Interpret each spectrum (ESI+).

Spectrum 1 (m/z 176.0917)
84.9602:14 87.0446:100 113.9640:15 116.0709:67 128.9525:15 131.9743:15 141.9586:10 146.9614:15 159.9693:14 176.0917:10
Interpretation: Likely formula C7H13NO4 ([M+H]+, ion C7H14NO4+). Likely class: Carboxylic acids and derivatives. Confidence 0.98. tR 7.9 min.
Annotated peaks: 176.0917 C7H14NO4+ precursor | 116.0709 C5H10NO2+ loss of C2H4O2 | 87.0446 C4H7O2+ loss of C3H7NO2

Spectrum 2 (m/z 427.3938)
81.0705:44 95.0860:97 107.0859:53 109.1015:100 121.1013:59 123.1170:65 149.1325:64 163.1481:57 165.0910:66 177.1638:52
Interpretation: Likely formula C30H50O ([M+H]+, ion C30H51O+). Likely class: Prenol lipids. Confidence 0.93. tR 7.5 min.
Annotated peaks: 177.1638 C13H21+ | 163.1481 C12H19+ | 149.1325 C11H17+ | 123.1170 C9H15+ | 121.1013 C9H13+ | 109.1015 C8H13+ | 107.0859 C8H11+ | 95.0860 C7H11+ | 81.0705 C6H9+
Chance of each structure for C30H50O [M+H]+: Friedelin, CC1C(=O)CCC2C1(C)CCC1C2(C)CCC2(C)C3CC(C)(C)CCC3(C)CCC12C, p=0.48 | Germanicol, CC1(C)C=C2C3CCC4C5(C)CCC(O)C(C)(C)C5CCC4(C)C3(C)CCC2(C)CC1, p=0.08 | CC1C(=O)CCC2C1(C)CCC1(C)C3(C)CCC4(C)CCC(C)(C)CC4C3CCC21C, p=0.05 | CC1CC(C)(C)CC2C1CCC1(C)C3CCC4(C)C(C)C(=O)CCC4C3(C)CCC21C, p=0.03 | other, p=0.36

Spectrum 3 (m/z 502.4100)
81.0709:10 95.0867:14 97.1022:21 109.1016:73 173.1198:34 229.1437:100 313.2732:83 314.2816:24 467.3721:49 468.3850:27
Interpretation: Composition C28H56NO6+; not identified further. Likely class: Glycerolipids. Confidence 1.00. tR 6.0 min.
Annotated peaks: 467.3721 C28H51O5+ loss of H2O + NH3 | 313.2732 C19H37O3+ | 229.1437 C12H21O4+ | 173.1198 C12H15N+• | 109.1016 C8H13+ | 97.1022 C7H13+ | 95.0867 C7H11+ | 81.0709 C6H9+

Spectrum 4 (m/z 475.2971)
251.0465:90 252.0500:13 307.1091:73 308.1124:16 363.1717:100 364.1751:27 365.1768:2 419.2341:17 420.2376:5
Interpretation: Likely formula C28H43O4P ([M+H]+, ion C28H44O4P+). Likely class: Organic phosphoric acids and derivatives. Confidence 0.90. tR 6.2 min.
Annotated peaks: 419.2341 C24H36O4P+ loss of C4H8 | 363.1717 C20H28O4P+ | 307.1091 C16H20O4P+ | 251.0465 C12H12O4P+
Chance of each structure for C28H43O4P [M+H]+: bis(2,4-ditert-butylphenyl) hydrogen phosphate, CC(C)(C)c1ccc(OP(=O)(O)Oc2ccc(C(C)(C)C)cc2C(C)(C)C)c(C(C)(C)C)c1, p=0.30 | bis(2,6-ditert-butylphenyl) hydrogen phosphate, CC(C)(C)c1cccc(C(C)(C)C)c1OP(=O)(O)Oc1c(C(C)(C)C)cccc1C(C)(C)C, p=0.07 | CC(C)(C)CC(C)(C)c1ccc(OP(=O)(O)Oc2ccc(C(C)(C)CC(C)(C)C)cc2)cc1, p=0.04 | bis(3,5-ditert-butylphenyl) hydrogen phosphate, CC(C)(C)c1cc(OP(=O)(O)Oc2cc(C(C)(C)C)cc(C(C)(C)C)c2)cc(C(C)(C)C)c1, p=0.03 | other, p=0.56

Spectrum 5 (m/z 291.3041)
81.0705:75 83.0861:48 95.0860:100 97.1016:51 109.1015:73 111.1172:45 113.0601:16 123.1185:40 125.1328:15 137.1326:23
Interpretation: Composition C21H39+; not identified further. Confidence 1.00. tR 6.8 min.
Annotated peaks: 137.1326 C10H17+ | 125.1328 C9H17+ | 111.1172 C8H15+ | 109.1015 C8H13+ | 97.1016 C7H13+ | 95.0860 C7H11+ | 83.0861 C6H11+ | 81.0705 C6H9+

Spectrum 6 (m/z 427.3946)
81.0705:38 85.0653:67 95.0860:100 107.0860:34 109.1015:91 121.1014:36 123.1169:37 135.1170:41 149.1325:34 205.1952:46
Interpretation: Likely formula C30H50O ([M+H]+, ion C30H51O+). Likely class: Prenol lipids. Confidence 0.93. tR 6.5 min.
Annotated peaks: 205.1952 C15H25+ | 149.1325 C11H17+ | 135.1170 C10H15+ | 123.1169 C9H15+ | 121.1014 C9H13+ | 109.1015 C8H13+ | 107.0860 C8H11+ | 95.0860 C7H11+ | 85.0653 C5H9O+ | 81.0705 C6H9+
Chance of each structure for C30H50O [M+H]+: Friedelin, CC1C(=O)CCC2C1(C)CCC1C2(C)CCC2(C)C3CC(C)(C)CCC3(C)CCC12C, p=0.48 | Germanicol, CC1(C)C=C2C3CCC4C5(C)CCC(O)C(C)(C)C5CCC4(C)C3(C)CCC2(C)CC1, p=0.08 | CC1C(=O)CCC2C1(C)CCC1(C)C3(C)CCC4(C)CCC(C)(C)CC4C3CCC21C, p=0.05 | CC1CC(C)(C)CC2C1CCC1(C)C3CCC4(C)C(C)C(=O)CCC4C3(C)CCC21C, p=0.03 | other, p=0.36

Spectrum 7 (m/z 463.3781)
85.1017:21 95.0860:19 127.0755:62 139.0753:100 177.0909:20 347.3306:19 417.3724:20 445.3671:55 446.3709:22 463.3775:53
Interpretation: Composition C29H51O4+; not identified further. Confidence 0.99. tR 6.1 min.
Annotated peaks: 463.3775 C29H51O4+ precursor | 445.3671 C29H49O3+ loss of H2O | 417.3724 C28H49O2+ loss of CH2O2 | 347.3306 C24H43O+ | 177.0909 C11H13O2+ | 139.0753 C8H11O2+ | 127.0755 C7H11O2+ | 95.0860 C7H11+ | 85.1017 C6H13+

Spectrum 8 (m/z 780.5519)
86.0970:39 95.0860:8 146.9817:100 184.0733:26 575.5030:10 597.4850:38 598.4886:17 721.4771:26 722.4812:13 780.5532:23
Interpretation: Likely formula C42H80NO8P ([M+Na]+, ion C42H80NNaO8P+). Likely class: Glycerophospholipids. Confidence 0.96. tR 7.8 min.
Annotated peaks: 780.5532 C42H80NNaO8P+ precursor | 721.4771 C39H71NaO8P+ loss of C3H9N | 146.9817 C2H5NaO4P+ | 95.0860 C7H11+ | 86.0970 C5H12N+

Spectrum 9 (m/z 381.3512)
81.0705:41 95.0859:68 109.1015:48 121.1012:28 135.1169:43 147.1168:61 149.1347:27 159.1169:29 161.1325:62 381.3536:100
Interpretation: Composition C28H45+; not identified further. Likely class: Steroids and steroid derivatives. Confidence 0.98. tR 7.0 min.
Annotated peaks: 381.3536 C28H45+ precursor | 161.1325 C12H17+ | 159.1169 C12H15+ | 147.1168 C11H15+ | 135.1169 C10H15+ | 121.1012 C9H13+ | 109.1015 C8H13+ | 95.0859 C7H11+ | 81.0705 C6H9+

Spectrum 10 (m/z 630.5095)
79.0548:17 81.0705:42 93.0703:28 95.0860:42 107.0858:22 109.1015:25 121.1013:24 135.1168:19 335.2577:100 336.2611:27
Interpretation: diacylglycerol; DG 18:3_18:3; C39H64O5; [M+NH4]+. tR 6.8 min.
Annotated peaks: 335.2577 C21H35O3+ | 135.1168 C10H15+ | 121.1013 C9H13+ | 109.1015 C8H13+ | 107.0858 C8H11+ | 95.0860 C7H11+ | 93.0703 C7H9+ | 81.0705 C6H9+ | 79.0548 C6H7+

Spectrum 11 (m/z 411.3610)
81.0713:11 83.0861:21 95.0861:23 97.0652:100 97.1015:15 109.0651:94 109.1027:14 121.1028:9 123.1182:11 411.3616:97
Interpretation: Likely formula C29H46O ([M+H]+, ion C29H47O+). Likely class: Steroids and steroid derivatives. Confidence 0.97. tR 7.0 min.
Annotated peaks: 411.3616 C29H47O+ precursor | 109.0651 C7H9O+ | 97.1015 C7H13+ | 97.0652 C6H9O+ | 95.0861 C7H11+ | 83.0861 C6H11+
Chance of each structure for C29H46O [M+H]+: Stigmasta-4,22-dien-3-one, CCC(C=CC(C)C1CCC2C3CCC4=CC(=O)CCC4(C)C3CCC12C)C(C)C, p=0.21 | C=C(CCC(C)C1CCC2C3CCC4=CC(=O)CCC4(C)C3CCC12C)C(C)CC, p=0.03 | other, p=0.76

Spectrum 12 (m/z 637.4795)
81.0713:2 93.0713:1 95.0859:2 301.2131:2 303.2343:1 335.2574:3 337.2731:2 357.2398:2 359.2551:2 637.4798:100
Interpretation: Likely formula C39H66O5 ([M+Na]+, ion C39H66NaO5+). Likely class: Glycerolipids. Confidence 0.93. tR 7.2 min.
Annotated peaks: 637.4798 C39H66NaO5+ precursor | 359.2551 C21H36NaO3+ | 357.2398 C21H34NaO3+ | 301.2131 C18H30NaO2+ | 95.0859 C7H11+

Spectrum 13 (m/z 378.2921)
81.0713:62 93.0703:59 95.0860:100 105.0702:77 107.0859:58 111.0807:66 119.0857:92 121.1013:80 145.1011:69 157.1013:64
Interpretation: Formula C25H35N3 ([M+H]+), rings plus double bonds: 10. No structure assigned. tR 6.1 min.
Annotated peaks: 157.1013 C12H13+ | 145.1011 C11H13+ | 121.1013 C9H13+ | 119.0857 C9H11+ | 107.0859 C8H11+ | 105.0702 C8H9+ | 95.0860 C7H11+ | 93.0703 C7H9+

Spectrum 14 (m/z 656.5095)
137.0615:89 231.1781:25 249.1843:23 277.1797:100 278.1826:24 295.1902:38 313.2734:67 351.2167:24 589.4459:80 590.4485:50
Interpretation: Likely formula C37H66O8 ([M+NH4]+, ion C37H70NO8+). Confidence 0.97. tR 6.4 min.
Annotated peaks: 589.4459 C36H61O6+ loss of CH9NO2 | 351.2167 C20H31O5+ | 313.2734 C19H37O3+ | 295.1902 C17H27O4+ | 277.1797 C17H25O3+ | 249.1843 C16H25O2+

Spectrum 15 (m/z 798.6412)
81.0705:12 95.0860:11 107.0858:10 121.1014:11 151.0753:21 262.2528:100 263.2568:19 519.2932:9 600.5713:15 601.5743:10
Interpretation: Likely formula C46H87NO9 ([M+H]+, ion C46H88NO9+). Likely class: Sphingolipids. Confidence 0.94. tR 6.6 min.
Annotated peaks: 601.5743 C44H73+ | 600.5713 C40H74NO2+ | 262.2528 C18H32N+ | 151.0753 C9H11O2+ | 121.1014 C9H13+ | 107.0858 C8H11+ | 95.0860 C7H11+ | 81.0705 C6H9+

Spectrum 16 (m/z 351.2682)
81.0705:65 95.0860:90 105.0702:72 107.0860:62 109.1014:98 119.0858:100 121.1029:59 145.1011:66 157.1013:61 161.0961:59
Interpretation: Composition C25H35O+; not identified further. Likely class: Prenol lipids. Confidence 1.00. tR 6.1 min.
Annotated peaks: 161.0961 C11H13O+ | 157.1013 C12H13+ | 145.1011 C11H13+ | 119.0858 C9H11+ | 109.1014 C8H13+ | 107.0860 C8H11+ | 105.0702 C8H9+ | 95.0860 C7H11+ | 81.0705 C6H9+

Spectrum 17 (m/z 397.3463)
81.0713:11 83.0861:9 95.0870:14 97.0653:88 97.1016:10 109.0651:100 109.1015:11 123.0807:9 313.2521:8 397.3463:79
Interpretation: Likely formula C28H44O ([M+H]+, ion C28H45O+). Likely class: Steroids and steroid derivatives. Confidence 0.96. tR 6.7 min.
Annotated peaks: 397.3463 C28H45O+ precursor | 313.2521 C22H33O+ loss of C6H12 | 123.0807 C8H11O+ | 109.1015 C8H13+ | 109.0651 C7H9O+ | 97.1016 C7H13+ | 97.0653 C6H9O+ | 83.0861 C6H11+
Chance of each structure for C28H44O [M+H]+: Ergosta-4,24(28)-dien-3-one, C=C(CCC(C)C1CCC2C3CCC4=CC(=O)CCC4(C)C3CCC12C)C(C)C, p=0.30 | CCC(C=CCC1CCC2C3CCC4=CC(=O)CCC4(C)C3CCC12C)C(C)C, p=0.04 | other, p=0.66

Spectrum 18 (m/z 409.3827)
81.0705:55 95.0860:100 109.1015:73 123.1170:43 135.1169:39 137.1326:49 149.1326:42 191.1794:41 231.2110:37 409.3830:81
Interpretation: Level 4: C30H49+. tR 7.8 min.
Annotated peaks: 409.3830 C30H49+ precursor | 231.2110 C17H27+ | 191.1794 C14H23+ | 149.1326 C11H17+ | 137.1326 C10H17+ | 135.1169 C10H15+ | 123.1170 C9H15+ | 109.1015 C8H13+ | 95.0860 C7H11+ | 81.0705 C6H9+

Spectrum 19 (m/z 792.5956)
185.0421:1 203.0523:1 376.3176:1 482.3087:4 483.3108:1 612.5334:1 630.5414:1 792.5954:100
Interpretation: Likely formula C44H83NO9 ([M+Na]+, ion C44H83NNaO9+). Likely class: Sphingolipids. Confidence 0.95. tR 7.5 min.
Annotated peaks: 792.5954 C44H83NNaO9+ precursor | 630.5414 C38H73NNaO4+ | 612.5334 C38H71NNaO3+ | 482.3087 C24H45NNaO7+ | 376.3176 C22H43NNaO2+ | 203.0523 C6H12NaO6+ | 185.0421 C6H10NaO5+

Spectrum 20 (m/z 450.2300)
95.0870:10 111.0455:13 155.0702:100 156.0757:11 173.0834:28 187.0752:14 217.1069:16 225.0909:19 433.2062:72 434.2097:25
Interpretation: Composition C20H36NO10+; not identified further. Likely class: Carboxylic acids and derivatives. Confidence 0.99. tR 6.3 min.
Annotated peaks: 433.2062 C20H33O10+ loss of NH3 | 225.0909 C15H13O2+ | 217.1069 C10H17O5+ | 187.0752 C12H11O2+ | 173.0834 C11H11NO+• | 155.0702 C8H11O3+

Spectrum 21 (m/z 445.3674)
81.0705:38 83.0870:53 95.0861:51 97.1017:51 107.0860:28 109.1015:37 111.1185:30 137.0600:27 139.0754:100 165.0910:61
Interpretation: Composition C29H49O3+; not identified further. Confidence 0.98. tR 7.3 min.
Annotated peaks: 165.0910 C10H13O2+ | 139.0754 C8H11O2+ | 137.0600 C8H9O2+ | 109.1015 C8H13+ | 107.0860 C8H11+ | 97.1017 C7H13+ | 95.0861 C7H11+ | 81.0705 C6H9+
Chance of each structure for C29H48O3 [M+H]+: Cc1c(C)c2c(c(C=O)c1O)CCC(C)(CCCC(C)CCCC(C)CCCC(C)C)O2, p=0.08 | CC(=CCC1=C(C)C(=O)C2(C)OC2(C)C1=O)CCCC(C)CCCC(C)CCCC(C)C, p=0.04 | other, p=0.88

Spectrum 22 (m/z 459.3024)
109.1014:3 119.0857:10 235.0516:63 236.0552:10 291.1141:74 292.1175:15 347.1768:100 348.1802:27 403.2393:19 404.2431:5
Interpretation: Likely formula C28H43O3P ([M+H]+, ion C28H44O3P+). Likely class: Benzene and substituted derivatives. Confidence 0.91. tR 6.1 min.
Annotated peaks: 403.2393 C24H36O3P+ loss of C4H8 | 347.1768 C20H28O3P+ | 291.1141 C16H20O3P+ | 235.0516 C12H12O3P+ | 119.0857 C9H11+
Chance of each structure for C28H43O3P [M+H]+: bis(2,4-ditert-butylphenyl) hydrogen phosphite, CC(C)(C)c1ccc(OP(O)Oc2ccc(C(C)(C)C)cc2C(C)(C)C)c(C(C)(C)C)c1, p=0.49 | bis(3,5-ditert-butylphenyl) hydrogen phosphite, CC(C)(C)c1cc(OP(O)Oc2cc(C(C)(C)C)cc(C(C)(C)C)c2)cc(C(C)(C)C)c1, p=0.03 | bis(3,4-ditert-butylphenyl) hydrogen phosphite, CC(C)(C)c1ccc(OP(O)Oc2ccc(C(C)(C)C)c(C(C)(C)C)c2)cc1C(C)(C)C, p=0.03 | other, p=0.45

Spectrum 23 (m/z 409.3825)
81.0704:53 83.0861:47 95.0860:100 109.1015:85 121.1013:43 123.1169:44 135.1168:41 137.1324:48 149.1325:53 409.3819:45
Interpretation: Composition C30H49+; not identified further. Confidence 1.00. tR 7.4 min.
Annotated peaks: 409.3819 C30H49+ precursor | 149.1325 C11H17+ | 137.1324 C10H17+ | 135.1168 C10H15+ | 123.1169 C9H15+ | 121.1013 C9H13+ | 109.1015 C8H13+ | 95.0860 C7H11+ | 83.0861 C6H11+ | 81.0704 C6H9+

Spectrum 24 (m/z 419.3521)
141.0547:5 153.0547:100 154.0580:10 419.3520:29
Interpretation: Likely formula C27H46O3 ([M+H]+, ion C27H47O3+). Confidence 0.91. tR 6.6 min.
Annotated peaks: 419.3520 C27H47O3+ precursor | 153.0547 C8H9O3+ | 141.0547 C7H9O3+
Chance of each structure for C27H46O3 [M+H]+: CCCCCCCCCCCCCCCCCCCCC1=CC(=O)C=C(OC)C1=O (in silico), p=0.08 | COc1c(O)cc(O)cc1CCC(C)CCCC(C)CCCC(C)CCC=C(C)C, p=0.04 | other, p=0.88

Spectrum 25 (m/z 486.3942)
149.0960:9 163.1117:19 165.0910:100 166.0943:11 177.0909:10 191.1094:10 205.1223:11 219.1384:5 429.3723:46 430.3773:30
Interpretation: Composition C31H52NO3+; not identified further. Likely class: Prenol lipids. Confidence 0.98. tR 7.1 min.
Annotated peaks: 429.3723 C29H49O2+ loss of C2H3NO | 219.1384 C14H19O2+ | 205.1223 C13H17O2+ | 177.0909 C11H13O2+ | 165.0910 C10H13O2+ | 163.1117 C11H15O+ | 149.0960 C10H13O+

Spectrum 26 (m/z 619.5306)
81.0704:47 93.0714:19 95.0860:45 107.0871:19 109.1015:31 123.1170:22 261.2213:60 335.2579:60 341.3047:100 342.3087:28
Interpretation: Likely formula C39H70O5 ([M+H]+, ion C39H71O5+). Likely class: Glycerolipids. Confidence 0.97. tR 6.9 min.
Annotated peaks: 341.3047 C21H41O3+ | 335.2579 C21H35O3+ | 261.2213 C18H29O+ | 123.1170 C9H15+ | 109.1015 C8H13+ | 95.0860 C7H11+ | 81.0704 C6H9+

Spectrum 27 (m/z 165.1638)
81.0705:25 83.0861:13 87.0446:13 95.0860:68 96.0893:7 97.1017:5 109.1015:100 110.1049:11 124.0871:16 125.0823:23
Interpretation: Composition C12H21+; not identified further. Confidence 1.00. tR 6.8 min.
Annotated peaks: 109.1015 C8H13+ loss of C4H8 | 97.1017 C7H13+ loss of C5H8 | 95.0860 C7H11+ loss of C5H10 | 83.0861 C6H11+ loss of C6H10 | 81.0705 C6H9+ loss of C6H12

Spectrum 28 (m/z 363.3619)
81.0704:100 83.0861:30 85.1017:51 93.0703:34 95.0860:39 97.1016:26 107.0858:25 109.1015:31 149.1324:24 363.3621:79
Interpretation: Composition C25H47O+; not identified further. Confidence 0.99. tR 6.3 min.
Annotated peaks: 363.3621 C25H47O+ precursor | 149.1324 C11H17+ | 109.1015 C8H13+ | 107.0858 C8H11+ | 97.1016 C7H13+ | 95.0860 C7H11+ | 93.0703 C7H9+ | 85.1017 C6H13+ | 83.0861 C6H11+ | 81.0704 C6H9+

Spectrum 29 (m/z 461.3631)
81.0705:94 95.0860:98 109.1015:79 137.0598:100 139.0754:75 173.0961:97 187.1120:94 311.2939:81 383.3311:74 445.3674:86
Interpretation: Composition C29H49O4+; not identified further. Confidence 0.97. tR 6.1 min.
Annotated peaks: 383.3311 C27H43O+ loss of C2H6O3 | 311.2939 C20H39O2+ | 187.1120 C13H15O+ | 173.0961 C12H13O+ | 139.0754 C8H11O2+ | 137.0598 C8H9O2+ | 109.1015 C8H13+ | 95.0860 C7H11+ | 81.0705 C6H9+

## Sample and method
Sample origin: Zea mays
Instrument: Q-Exactive
Study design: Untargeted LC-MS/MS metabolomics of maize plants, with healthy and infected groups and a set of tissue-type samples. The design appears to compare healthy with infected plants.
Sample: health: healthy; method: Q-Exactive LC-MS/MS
Project: 3D-Maize I
Accession: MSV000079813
